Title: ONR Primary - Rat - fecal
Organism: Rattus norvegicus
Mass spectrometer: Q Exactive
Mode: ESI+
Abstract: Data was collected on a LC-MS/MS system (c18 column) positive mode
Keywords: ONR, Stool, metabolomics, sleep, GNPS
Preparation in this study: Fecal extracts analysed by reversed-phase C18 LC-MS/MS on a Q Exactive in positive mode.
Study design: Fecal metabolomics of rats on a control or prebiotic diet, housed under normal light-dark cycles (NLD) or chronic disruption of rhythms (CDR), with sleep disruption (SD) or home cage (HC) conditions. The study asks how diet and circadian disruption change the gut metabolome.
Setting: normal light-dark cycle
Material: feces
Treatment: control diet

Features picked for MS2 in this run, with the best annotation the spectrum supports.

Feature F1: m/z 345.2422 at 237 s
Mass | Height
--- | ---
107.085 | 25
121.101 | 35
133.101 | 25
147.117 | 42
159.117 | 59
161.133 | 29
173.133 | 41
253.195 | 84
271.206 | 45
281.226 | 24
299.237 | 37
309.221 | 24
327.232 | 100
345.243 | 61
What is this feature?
Level 3: related to the [M+H-H2O]+ ion of a known compound, CC1(C(=O)O)CCCC2(C)C1CCC13CC(CCC21)C1(CO)OC31, with +C2H4 (+28.0313 Da). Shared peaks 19, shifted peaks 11. Ion formula C22H33O3+. The formula is firmer than the structure.
Fragment ions: 107.085 C8H11+; 121.101 C9H13+; 133.101 C10H13+; 147.117 C11H15+ loss of C11H18O3; 159.117 C12H15+ loss of C10H18O3; 161.133 C12H17+ loss of C10H16O3; 173.133 C13H17+ loss of C9H16O3; 253.195 C19H25+ loss of C3H8O3; 271.206 C19H27O+ loss of C3H6O2; 281.226 C21H29+ loss of CH2O2 + H2O; 299.237 C21H31O+ loss of CH2O2; 309.221 C22H29O+ loss of 2 H2O; 327.232 C22H31O2+ loss of H2O; 345.243 precursor

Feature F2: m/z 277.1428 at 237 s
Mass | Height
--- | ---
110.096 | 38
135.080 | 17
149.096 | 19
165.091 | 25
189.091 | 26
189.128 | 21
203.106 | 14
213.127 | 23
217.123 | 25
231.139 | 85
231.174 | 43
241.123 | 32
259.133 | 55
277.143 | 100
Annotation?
Composition C16H21O4+; not identified further. (p = 0.99).
Fragment ions: 135.080 C9H11O+ loss of C7H10O3; 149.096 C10H13O+ loss of C6H8O3; 165.091 C10H13O2+ loss of C6H8O2; 189.091 C12H13O2+ loss of C4H8O2; 189.128 C13H17O+ loss of C3H4O3; 203.106 C13H15O2+ loss of C3H6O2; 213.127 C15H17O+ loss of CH2O2 + H2O; 217.123 C14H17O2+ loss of C2H4O2; 231.139 C15H19O2+ loss of CH2O2; 241.123 C16H17O2+ loss of 2 H2O; 259.133 C16H19O3+ loss of H2O; 277.143 precursor
Ranked candidates: CC(=CCC1=C(C)C(=O)C(C)=C(C)C1=O)CCC(=O)O as [M+H]+ (0.10); Cc1c(C)c(O)c(C=CC2(C)CCC(=O)O2)c(C)c1O as [M+H]+ (0.05); Tocopheronic acid, CC1=C(C)C(=O)C(CCC(C)(O)CCC(=O)O)=C(C)C1=O as [M+H-H2O]+ (0.04); none of these (0.81)

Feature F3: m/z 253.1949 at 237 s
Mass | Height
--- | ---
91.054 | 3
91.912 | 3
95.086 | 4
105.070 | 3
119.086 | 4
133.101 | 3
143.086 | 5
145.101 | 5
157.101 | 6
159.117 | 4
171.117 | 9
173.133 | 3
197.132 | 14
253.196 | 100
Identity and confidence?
Composition C19H25+; not identified further. (p = 1.00).
Fragment ions: 91.054 C7H7+ loss of C12H18; 95.086 C7H11+ loss of C12H14; 105.070 C8H9+ loss of C11H16; 119.086 C9H11+ loss of C10H14; 133.101 C10H13+ loss of C9H12; 143.086 C11H11+ loss of C8H14; 145.101 C11H13+ loss of C8H12; 157.101 C12H13+ loss of C7H12; 159.117 C12H15+ loss of C7H10; 171.117 C13H15+ loss of C6H10; 173.133 C13H17+ loss of C6H8; 197.132 C15H17+ loss of C4H8; 253.196 precursor
Ranked candidates: Dehydroepiandrosterone, CC12CCC3C(CC=C4CC(O)CCC43C)C1CCC2=O as [M+H-2H2O]+ (0.43); Cc1ccc2c(c1)C(O)CC1C2CCC2(C)CCCC12 as [M+H-H2O]+ (0.03); none of these (0.54)

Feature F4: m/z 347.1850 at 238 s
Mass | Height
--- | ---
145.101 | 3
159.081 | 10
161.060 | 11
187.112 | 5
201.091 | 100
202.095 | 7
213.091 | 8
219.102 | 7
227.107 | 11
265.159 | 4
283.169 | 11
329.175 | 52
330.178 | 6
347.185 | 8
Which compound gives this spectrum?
Composition C20H27O5+; not identified further. (p = 1.00).
Fragment ions: 159.081 C11H11O+ loss of C9H16O4; 161.060 C10H9O2+ loss of C10H18O3; 187.112 C13H15O+ loss of C7H12O4; 201.091 C13H13O2+ loss of C7H14O3; 213.091 C14H13O2+ loss of C6H14O3; 219.102 C13H15O3+ loss of C7H12O2; 227.107 C15H15O2+ loss of C5H12O3; 283.169 C19H23O2+ loss of CH2O2 + H2O; 329.175 C20H25O4+ loss of H2O; 347.185 precursor

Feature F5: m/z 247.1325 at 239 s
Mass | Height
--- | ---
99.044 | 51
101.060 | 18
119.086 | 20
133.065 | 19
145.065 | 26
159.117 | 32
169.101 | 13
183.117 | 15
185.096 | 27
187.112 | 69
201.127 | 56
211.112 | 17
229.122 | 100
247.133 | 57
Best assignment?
Composition C15H19O3+; not identified further. (p = 1.00).
Fragment ions: 99.044 C5H7O2+ loss of C10H12O; 101.060 C5H9O2+ loss of C10H10O; 119.086 C9H11+ loss of C6H8O3; 133.065 C9H9O+ loss of C6H10O2; 145.065 C10H9O+ loss of C5H10O2; 159.117 C12H15+ loss of C3H4O3; 169.101 C13H13+ loss of C2H6O3; 183.117 C14H15+ loss of CH2O2 + H2O; 185.096 C13H13O+ loss of C2H6O2; 187.112 C13H15O+ loss of C2H4O2; 201.127 C14H17O+ loss of CH2O2; 211.112 C15H15O+ loss of 2 H2O; 229.122 C15H17O2+ loss of H2O; 247.133 precursor

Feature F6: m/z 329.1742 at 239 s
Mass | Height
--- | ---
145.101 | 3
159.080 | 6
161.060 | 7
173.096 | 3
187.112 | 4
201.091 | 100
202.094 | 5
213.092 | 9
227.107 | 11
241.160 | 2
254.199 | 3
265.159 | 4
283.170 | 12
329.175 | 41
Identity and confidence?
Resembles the [M+H]+ spectrum of 1,4a-dimethyl-9-oxo-7-propan-2-yl-3,4,10,10a-tetrahydro-2H-phenanthrene-1-carboxylic acid (CC(C)c1ccc2c(c1)C(=O)CC1C(C)(C(=O)O)CCCC21C, m/z 315.1955); the precursor differs by +O -H2. 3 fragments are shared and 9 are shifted. So [M+H]+ of C20H24O4. Likely change: CH2 oxidized to a carbonyl. The scaffold is a hypothesis. Co-elutes with F4, which gives this ion as a fragment: possibly formed in the source.
Fragment ions: 161.060 C10H9O2+ loss of C10H16O2; 173.096 C12H13O+ loss of C8H12O3; 187.112 C13H15O+ loss of C7H10O3; 201.091 C13H13O2+ loss of C7H12O2; 213.092 C14H13O2+ loss of C6H12O2; 227.107 C15H15O2+ loss of C5H10O2; 241.160 C17H21O+ loss of C3H4O3; 265.159 C19H21O+ loss of CH2O2 + H2O; 283.170 C19H23O2+ loss of CH2O2; 329.175 precursor

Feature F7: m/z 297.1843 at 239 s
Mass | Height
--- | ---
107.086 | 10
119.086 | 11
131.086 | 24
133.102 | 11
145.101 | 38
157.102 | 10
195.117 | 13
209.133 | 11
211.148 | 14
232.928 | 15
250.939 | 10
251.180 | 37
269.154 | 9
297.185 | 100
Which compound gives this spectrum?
Composition C20H25O2+; not identified further. (p = 1.00).
Fragment ions: 107.086 C8H11+ loss of C12H14O2; 119.086 C9H11+ loss of C11H14O2; 131.086 C10H11+ loss of C10H14O2; 133.102 C10H13+ loss of C10H12O2; 145.101 C11H13+ loss of C9H12O2; 157.102 C12H13+ loss of C8H12O2; 195.117 C15H15+ loss of C5H10O2; 209.133 C16H17+ loss of C4H8O2; 211.148 C16H19+ loss of C4H6O2; 251.180 C19H23+ loss of CH2O2; 269.154 C18H21O2+ loss of C2H4; 297.185 precursor

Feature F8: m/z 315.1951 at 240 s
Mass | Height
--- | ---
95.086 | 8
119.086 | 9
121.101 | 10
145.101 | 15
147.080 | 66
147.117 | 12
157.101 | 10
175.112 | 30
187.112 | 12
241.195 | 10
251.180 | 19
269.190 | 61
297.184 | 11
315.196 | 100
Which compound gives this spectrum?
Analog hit: 7-hydroxy-1,4a-dimethyl-9-oxo-7-propan-2-yl-2,3,4,4b,5,6,10,10a-octahydrophenanthrene-1-carboxylic acid | CC(C)C1(O)C=C2C(=O)CC3C(C)(C(=O)O)CCCC3(C)C2CC1 | [M+H-H2O]+ | delta -2.0157 | -H2. (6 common, 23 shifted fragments) That gives C20H27O3+. The link is tentative.
Fragment ions: 95.086 C7H11+; 119.086 C9H11+ loss of C11H16O3; 121.101 C9H13+ loss of C11H14O3; 145.101 C11H13+ loss of C9H14O3; 147.080 C10H11O+ loss of C10H16O2; 147.117 C11H15+ loss of C9H12O3; 157.101 C12H13+ loss of C8H14O3; 175.112 C12H15O+ loss of C8H12O2; 187.112 C13H15O+ loss of C7H12O2; 241.195 C18H25+ loss of C2H2O3; 251.180 C19H23+ loss of CH2O2 + H2O; 269.190 C19H25O+ loss of CH2O2; 297.184 C20H25O2+ loss of H2O; 315.196 precursor

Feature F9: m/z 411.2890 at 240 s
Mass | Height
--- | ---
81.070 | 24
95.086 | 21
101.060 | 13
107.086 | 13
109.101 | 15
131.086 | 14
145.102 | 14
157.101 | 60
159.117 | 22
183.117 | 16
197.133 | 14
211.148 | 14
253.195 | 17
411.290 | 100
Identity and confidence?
Composition C27H39O3+; not identified further. (p = 1.00).
Fragment ions: 81.070 C6H9+; 95.086 C7H11+; 101.060 C5H9O2+; 107.086 C8H11+; 109.101 C8H13+; 131.086 C10H11+; 145.102 C11H13+; 157.101 C12H13+; 159.117 C12H15+; 183.117 C14H15+; 197.133 C15H17+; 211.148 C16H19+; 253.195 C19H25+ loss of C8H14O3; 411.290 precursor

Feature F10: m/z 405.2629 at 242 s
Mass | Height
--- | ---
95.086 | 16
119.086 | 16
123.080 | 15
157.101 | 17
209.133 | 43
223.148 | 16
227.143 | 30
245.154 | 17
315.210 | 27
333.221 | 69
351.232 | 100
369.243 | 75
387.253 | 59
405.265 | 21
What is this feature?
Composition C24H37O5+; not identified further. (p = 1.00).
Fragment ions: 95.086 C7H11+; 119.086 C9H11+; 123.080 C8H11O+; 157.101 C12H13+; 209.133 C16H17+ loss of C8H20O5; 227.143 C16H19O+ loss of C8H18O4; 245.154 C16H21O2+ loss of C8H16O3; 315.210 C24H27+ loss of H10O5; 333.221 C24H29O+ loss of H8O4; 351.232 C24H31O2+ loss of 3 H2O; 369.243 C24H33O3+ loss of 2 H2O; 387.253 C24H35O4+ loss of H2O; 405.265 precursor

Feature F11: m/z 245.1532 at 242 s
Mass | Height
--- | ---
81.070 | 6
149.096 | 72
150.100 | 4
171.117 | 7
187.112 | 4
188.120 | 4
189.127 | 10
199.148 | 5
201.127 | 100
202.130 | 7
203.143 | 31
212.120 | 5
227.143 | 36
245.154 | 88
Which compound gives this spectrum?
Composition C16H21O2+; not identified further. (p = 1.00).
Fragment ions: 81.070 C6H9+ loss of C10H12O2; 149.096 C10H13O+ loss of C6H8O; 171.117 C13H15+ loss of C3H6O2; 187.112 C13H15O+ loss of C3H6O; 189.127 C13H17O+ loss of C3H4O; 199.148 C15H19+ loss of CH2O2; 201.127 C14H17O+ loss of C2H4O; 203.143 C14H19O+ loss of C2H2O; 227.143 C16H19O+ loss of H2O; 245.154 precursor

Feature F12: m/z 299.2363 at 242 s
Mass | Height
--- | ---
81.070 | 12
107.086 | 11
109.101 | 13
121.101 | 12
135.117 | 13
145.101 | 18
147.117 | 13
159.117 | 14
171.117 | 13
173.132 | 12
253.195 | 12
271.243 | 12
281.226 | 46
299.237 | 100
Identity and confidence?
Composition C21H31O+; not identified further. (p = 1.00).
Fragment ions: 81.070 C6H9+; 107.086 C8H11+ loss of C13H20O; 109.101 C8H13+ loss of C13H18O; 121.101 C9H13+ loss of C12H18O; 135.117 C10H15+ loss of C11H16O; 145.101 C11H13+ loss of C10H18O; 147.117 C11H15+ loss of C10H16O; 159.117 C12H15+ loss of C9H16O; 171.117 C13H15+ loss of C8H16O; 173.132 C13H17+ loss of C8H14O; 253.195 C19H25+ loss of C2H6O; 271.243 C20H31+ loss of CO; 281.226 C21H29+ loss of H2O; 299.237 precursor
Ranked candidates for C21H32O2 [M+H-H2O]+: 5beta-pregnan-3,20-dione, CC(=O)C1CCC2C3CCC4CC(=O)CCC4(C)C3CCC12C (0.25); C=C1CCC2C3CCC4CC(C)(O)CCC4(C=O)C3CCC12C (0.04); none of these (0.71)

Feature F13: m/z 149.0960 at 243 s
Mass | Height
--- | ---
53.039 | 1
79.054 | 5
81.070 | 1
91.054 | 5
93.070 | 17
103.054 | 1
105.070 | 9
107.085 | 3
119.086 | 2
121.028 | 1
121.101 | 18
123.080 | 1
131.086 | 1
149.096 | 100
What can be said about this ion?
Composition C10H13O+; not identified further. (p = 1.00).
Fragment ions: 79.054 C6H7+ loss of C4H6O; 81.070 C6H9+ loss of C4H4O; 91.054 C7H7+ loss of C3H6O; 93.070 C7H9+ loss of C3H4O; 105.070 C8H9+ loss of C2H4O; 107.085 C8H11+ loss of C2H2O; 119.086 C9H11+ loss of CH2O; 121.101 C9H13+ loss of CO; 131.086 C10H11+ loss of H2O; 149.096 precursor

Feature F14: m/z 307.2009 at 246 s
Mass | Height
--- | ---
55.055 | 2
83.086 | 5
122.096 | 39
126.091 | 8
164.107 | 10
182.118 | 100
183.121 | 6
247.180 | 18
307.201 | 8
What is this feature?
Best ion formula, uncertain: C17H27N2O3+. (p = 0.51).
Fragment ions: 83.086 C6H11+; 122.096 C8H12N+ loss of C9H15NO3; 126.091 C7H12NO+ loss of C10H15NO2; 164.107 C10H14NO+ loss of C7H13NO2; 182.118 C10H16NO2+ loss of C7H11NO; 247.180 C15H23N2O+ loss of C2H4O2; 307.201 precursor

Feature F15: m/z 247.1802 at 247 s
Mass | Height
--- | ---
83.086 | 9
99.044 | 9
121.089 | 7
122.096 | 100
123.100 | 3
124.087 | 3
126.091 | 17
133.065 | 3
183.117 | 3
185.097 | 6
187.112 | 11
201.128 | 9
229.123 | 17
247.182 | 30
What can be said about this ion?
Composition C15H23N2O+; not identified further. (p = 0.98).
Fragment ions: 83.086 C6H11+ loss of C9H12N2O; 122.096 C8H12N+ loss of C7H11NO; 126.091 C7H12NO+ loss of C8H11N; 187.112 C13H15O+ loss of C2H8N2; 201.128 C14H17O+ loss of CH6N2; 247.182 precursor

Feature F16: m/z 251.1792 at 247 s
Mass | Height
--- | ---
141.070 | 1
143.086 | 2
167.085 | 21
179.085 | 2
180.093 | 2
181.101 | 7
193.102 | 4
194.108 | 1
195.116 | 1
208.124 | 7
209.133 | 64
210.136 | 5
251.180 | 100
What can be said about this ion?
Composition C19H23+; not identified further. (p = 1.00).
Fragment ions: 167.085 C13H11+ loss of C6H12; 181.101 C14H13+ loss of C5H10; 193.102 C15H13+ loss of C4H10; 208.124 C16H16+•; 209.133 C16H17+ loss of C3H6; 251.180 precursor

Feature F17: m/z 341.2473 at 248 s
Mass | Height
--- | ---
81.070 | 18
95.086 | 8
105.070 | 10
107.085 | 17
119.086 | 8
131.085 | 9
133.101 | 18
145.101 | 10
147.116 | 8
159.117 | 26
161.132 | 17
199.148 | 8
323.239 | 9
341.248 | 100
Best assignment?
Composition C23H33O2+; not identified further. (p = 1.00).
Fragment ions: 81.070 C6H9+; 95.086 C7H11+; 105.070 C8H9+; 107.085 C8H11+; 119.086 C9H11+; 131.085 C10H11+; 133.101 C10H13+; 145.101 C11H13+ loss of C12H20O2; 147.116 C11H15+ loss of C12H18O2; 159.117 C12H15+ loss of C11H18O2; 161.132 C12H17+ loss of C11H16O2; 199.148 C15H19+ loss of C8H14O2; 341.248 precursor

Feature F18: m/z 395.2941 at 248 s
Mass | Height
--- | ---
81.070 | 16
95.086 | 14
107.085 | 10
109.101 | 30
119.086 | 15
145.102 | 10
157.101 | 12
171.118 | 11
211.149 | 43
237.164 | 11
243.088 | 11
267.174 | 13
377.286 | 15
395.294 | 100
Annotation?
Composition C27H39O2+; not identified further. (p = 1.00).
Fragment ions: 81.070 C6H9+; 95.086 C7H11+; 107.085 C8H11+; 109.101 C8H13+; 119.086 C9H11+; 145.102 C11H13+; 157.101 C12H13+; 171.118 C13H15+; 211.149 C16H19+ loss of C11H20O2; 237.164 C18H21+ loss of C9H18O2; 267.174 C19H23O+ loss of C8H16O; 395.294 precursor
Ranked candidates: Calcipotriol, C=C1C(=CC=C2CCCC3(C)C2CCC3C(C)C=CC(O)C2CC2)CC(O)CC1O as [M+H-H2O]+ (0.19); Cryptogenin, CC(CO)CCC(=O)C(C)C1C(=O)CC2C3CC=C4CC(O)CCC4(C)C3CCC21C as [M+H-2H2O]+ (0.04); CC(C=CC=C(C)C=CC1(O)C(C)(C)CCCC1(C)O)=CC=CC=C(C)C=CCO as [M+H-H2O]+ (0.04); C=C1C(=CC=C2CCCC3(C)C(C(C)CC=CC(C)(C)O)=CCC23)CC(O)CC1O as [M+H-H2O]+ (0.04); C=C1C(=CC=C2CCCC3(C)C2CCC3C(C)C=CC=C2CC2)CC(O)CC1O as [M+H]+ (0.03); none of these (0.66)

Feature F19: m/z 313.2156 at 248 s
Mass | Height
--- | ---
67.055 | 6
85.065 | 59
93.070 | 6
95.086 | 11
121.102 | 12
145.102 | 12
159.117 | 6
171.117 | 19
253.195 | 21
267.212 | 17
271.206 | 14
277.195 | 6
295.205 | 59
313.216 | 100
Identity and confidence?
Composition C21H29O2+; not identified further. (p = 1.00).
Fragment ions: 67.055 C5H7+; 85.065 C5H9O+; 93.070 C7H9+; 95.086 C7H11+; 121.102 C9H13+ loss of C12H16O2; 145.102 C11H13+ loss of C10H16O2; 159.117 C12H15+ loss of C9H14O2; 171.117 C13H15+ loss of C8H14O2; 253.195 C19H25+ loss of C2H4O2; 267.212 C20H27+ loss of CH2O2; 271.206 C19H27O+ loss of C2H2O; 277.195 C21H25+ loss of 2 H2O; 295.205 C21H27O+ loss of H2O; 313.216 precursor

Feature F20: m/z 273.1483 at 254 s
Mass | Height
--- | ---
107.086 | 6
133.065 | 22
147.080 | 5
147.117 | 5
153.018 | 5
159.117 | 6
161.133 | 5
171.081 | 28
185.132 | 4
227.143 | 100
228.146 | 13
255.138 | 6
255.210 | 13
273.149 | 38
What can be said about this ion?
Composition C17H21O3+; not identified further. (p = 1.00).
Fragment ions: 107.086 C8H11+ loss of C9H10O3; 133.065 C9H9O+ loss of C8H12O2; 147.080 C10H11O+ loss of C7H10O2; 147.117 C11H15+ loss of C6H6O3; 159.117 C12H15+ loss of C5H6O3; 161.133 C12H17+ loss of C5H4O3; 171.081 C12H11O+ loss of C5H10O2; 185.132 C14H17+ loss of C3H4O3; 227.143 C16H19O+ loss of CH2O2; 255.138 C17H19O2+ loss of H2O; 273.149 precursor

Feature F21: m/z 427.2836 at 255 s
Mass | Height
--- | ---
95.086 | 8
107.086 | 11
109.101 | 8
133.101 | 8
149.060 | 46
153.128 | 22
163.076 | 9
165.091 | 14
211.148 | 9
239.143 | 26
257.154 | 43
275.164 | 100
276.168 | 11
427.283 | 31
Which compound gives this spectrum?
Best ion formula, uncertain: C27H39O4+. (p = 0.87).
Fragment ions: 95.086 C7H11+; 107.086 C8H11+; 109.101 C8H13+; 133.101 C10H13+; 149.060 C9H9O2+; 153.128 C10H17O+; 163.076 C10H11O2+; 165.091 C10H13O2+; 211.148 C16H19+; 239.143 C17H19O+ loss of C10H20O3; 257.154 C17H21O2+ loss of C10H18O2; 275.164 C17H23O3+ loss of C10H16O; 427.283 precursor

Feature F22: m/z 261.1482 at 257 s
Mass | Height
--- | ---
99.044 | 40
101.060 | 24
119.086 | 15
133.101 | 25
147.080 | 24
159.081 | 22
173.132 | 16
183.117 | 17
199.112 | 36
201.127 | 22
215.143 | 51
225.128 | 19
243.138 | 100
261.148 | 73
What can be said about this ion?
Ion C16H21O3+, likely [M+H]+ of C16H20O3; structure open. (p = 0.81).
Fragment ions: 99.044 C5H7O2+ loss of C11H14O; 101.060 C5H9O2+ loss of C11H12O; 119.086 C9H11+ loss of C7H10O3; 133.101 C10H13+ loss of C6H8O3; 147.080 C10H11O+ loss of C6H10O2; 159.081 C11H11O+ loss of C5H10O2; 173.132 C13H17+ loss of C3H4O3; 183.117 C14H15+ loss of C2H6O3; 199.112 C14H15O+ loss of C2H6O2; 201.127 C14H17O+ loss of C2H4O2; 215.143 C15H19O+ loss of CH2O2; 225.128 C16H17O+ loss of 2 H2O; 243.138 C16H19O2+ loss of H2O; 261.148 precursor
Ranked candidates: CC(O)C=CC1C=CC(=O)C1=CCCCCCC(=O)O as [M+H-H2O]+ (0.05); CC=CCC1C=CC(=O)C1=CCC1CCCC(=O)O1 as [M+H]+ (0.05); none of these (0.90)

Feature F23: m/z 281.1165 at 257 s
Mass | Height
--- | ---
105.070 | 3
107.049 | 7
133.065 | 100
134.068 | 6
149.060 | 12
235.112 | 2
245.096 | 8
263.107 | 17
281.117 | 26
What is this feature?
Composition C18H17O3+; not identified further. (p = 0.98).
Fragment ions: 107.049 C7H7O+ loss of C11H10O2; 133.065 C9H9O+ loss of C9H8O2; 149.060 C9H9O2+ loss of C9H8O; 245.096 C18H13O+ loss of 2 H2O; 263.107 C18H15O2+ loss of H2O; 281.117 precursor
Ranked candidates for C18H18O4 [M+H-H2O]+: Enterolactone, O=C1OCC(Cc2cccc(O)c2)C1Cc1cccc(O)c1 (0.30); none of these (0.70)

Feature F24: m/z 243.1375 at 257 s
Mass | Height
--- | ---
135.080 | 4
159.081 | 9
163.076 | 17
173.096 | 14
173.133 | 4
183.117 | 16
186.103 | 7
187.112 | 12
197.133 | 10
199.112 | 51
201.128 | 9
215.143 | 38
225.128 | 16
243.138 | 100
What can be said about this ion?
Composition C16H19O2+; not identified further. (p = 1.00).
Fragment ions: 135.080 C9H11O+ loss of C7H8O; 159.081 C11H11O+ loss of C5H8O; 163.076 C10H11O2+ loss of C6H8; 173.096 C12H13O+ loss of C4H6O; 173.133 C13H17+ loss of C3H2O2; 183.117 C14H15+ loss of C2H4O2; 186.103 C13H14O+•; 187.112 C13H15O+ loss of C3H4O; 197.133 C15H17+ loss of CH2O2; 199.112 C14H15O+ loss of C2H4O; 201.128 C14H17O+ loss of C2H2O; 215.143 C15H19O+ loss of CO; 225.128 C16H17O+ loss of H2O; 243.138 precursor

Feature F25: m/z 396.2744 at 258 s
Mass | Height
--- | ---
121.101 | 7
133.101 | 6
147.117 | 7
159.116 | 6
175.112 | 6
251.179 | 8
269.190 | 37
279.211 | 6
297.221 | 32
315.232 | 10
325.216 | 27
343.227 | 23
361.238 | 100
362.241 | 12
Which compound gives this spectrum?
Ion C22H38NO5+, likely [M+NH4]+ of C22H34O5; structure open. (p = 0.98).
Fragment ions: 121.101 C9H13+; 133.101 C10H13+; 147.117 C11H15+; 159.116 C12H15+; 175.112 C12H15O+; 251.179 C19H23+ loss of C3H15NO5; 269.190 C19H25O+ loss of C3H13NO4; 279.211 C21H27+ loss of CH11NO5; 297.221 C21H29O+ loss of CH9NO4; 315.232 C21H31O2+ loss of CH7NO3; 325.216 C22H29O2+ loss of H9NO3; 343.227 C22H31O3+ loss of 2 H2O + NH3; 361.238 C22H33O4+ loss of H2O + NH3

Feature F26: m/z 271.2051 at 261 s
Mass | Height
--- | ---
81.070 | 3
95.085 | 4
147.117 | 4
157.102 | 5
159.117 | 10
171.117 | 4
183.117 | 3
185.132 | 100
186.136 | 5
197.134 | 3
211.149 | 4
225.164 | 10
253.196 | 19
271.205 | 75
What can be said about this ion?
Composition C19H27O+; not identified further. (p = 1.00).
Fragment ions: 147.117 C11H15+ loss of C8H12O; 157.102 C12H13+ loss of C7H14O; 159.117 C12H15+ loss of C7H12O; 185.132 C14H17+ loss of C5H10O; 225.164 C17H21+ loss of C2H6O; 253.196 C19H25+ loss of H2O; 271.205 precursor

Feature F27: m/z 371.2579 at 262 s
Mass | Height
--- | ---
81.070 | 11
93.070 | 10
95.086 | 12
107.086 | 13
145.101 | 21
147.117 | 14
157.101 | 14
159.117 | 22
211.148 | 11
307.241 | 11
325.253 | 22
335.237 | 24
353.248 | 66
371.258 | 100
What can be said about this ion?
Composition C24H35O3+; not identified further. Likely class: Steroids and steroid derivatives. (p = 1.00).
Fragment ions: 81.070 C6H9+; 93.070 C7H9+; 95.086 C7H11+; 107.086 C8H11+; 145.101 C11H13+; 147.117 C11H15+; 157.101 C12H13+; 159.117 C12H15+; 211.148 C16H19+ loss of C8H16O3; 307.241 C23H31+ loss of CH2O2 + H2O; 325.253 C23H33O+ loss of CH2O2; 335.237 C24H31O+ loss of 2 H2O; 353.248 C24H33O2+ loss of H2O; 371.258 precursor

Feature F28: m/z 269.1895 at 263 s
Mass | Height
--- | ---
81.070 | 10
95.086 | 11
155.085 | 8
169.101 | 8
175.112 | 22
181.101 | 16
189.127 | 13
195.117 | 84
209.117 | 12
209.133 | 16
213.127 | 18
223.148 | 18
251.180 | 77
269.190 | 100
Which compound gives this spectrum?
Composition C19H25O+; not identified further. (p = 1.00).
Fragment ions: 81.070 C6H9+ loss of C13H16O; 95.086 C7H11+ loss of C12H14O; 155.085 C12H11+ loss of C7H14O; 169.101 C13H13+ loss of C6H12O; 175.112 C12H15O+ loss of C7H10; 181.101 C14H13+ loss of C5H12O; 189.127 C13H17O+ loss of C6H8; 195.117 C15H15+ loss of C4H10O; 209.133 C16H17+ loss of C3H8O; 213.127 C15H17O+ loss of C4H8; 223.148 C17H19+ loss of C2H6O; 251.180 C19H23+ loss of H2O; 269.190 precursor

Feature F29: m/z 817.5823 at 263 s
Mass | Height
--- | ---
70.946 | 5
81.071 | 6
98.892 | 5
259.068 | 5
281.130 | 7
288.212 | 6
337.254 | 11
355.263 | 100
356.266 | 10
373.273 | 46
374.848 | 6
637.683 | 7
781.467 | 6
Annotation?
Composition C48H81O10+; not identified further. (p = 1.00).
Fragment ions: 81.071 C6H9+; 337.254 C24H33O+; 355.263 C24H35O2+; 373.273 C24H37O3+
Ranked candidates for C24H40O5 [2M+H]+: cholic acid, CC(CCC(=O)O)C1CCC2C3C(O)CC4CC(O)CCC4(C)C3CC(O)C12C (0.30); none of these (0.70)

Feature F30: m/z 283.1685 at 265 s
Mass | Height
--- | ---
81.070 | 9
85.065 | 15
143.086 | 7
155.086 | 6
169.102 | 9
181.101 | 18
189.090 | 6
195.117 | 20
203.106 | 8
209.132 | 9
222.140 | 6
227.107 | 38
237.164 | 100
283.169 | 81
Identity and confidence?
Composition C19H23O2+; not identified further. (p = 0.90).
Fragment ions: 81.070 C6H9+; 85.065 C5H9O+ loss of C14H14O; 143.086 C11H11+ loss of C8H12O2; 155.086 C12H11+ loss of C7H12O2; 169.102 C13H13+ loss of C6H10O2; 181.101 C14H13+ loss of C5H10O2; 189.090 C12H13O2+ loss of C7H10; 195.117 C15H15+ loss of C4H8O2; 203.106 C13H15O2+ loss of C6H8; 209.132 C16H17+ loss of C3H6O2; 227.107 C15H15O2+ loss of C4H8; 237.164 C18H21+ loss of CH2O2; 283.169 precursor
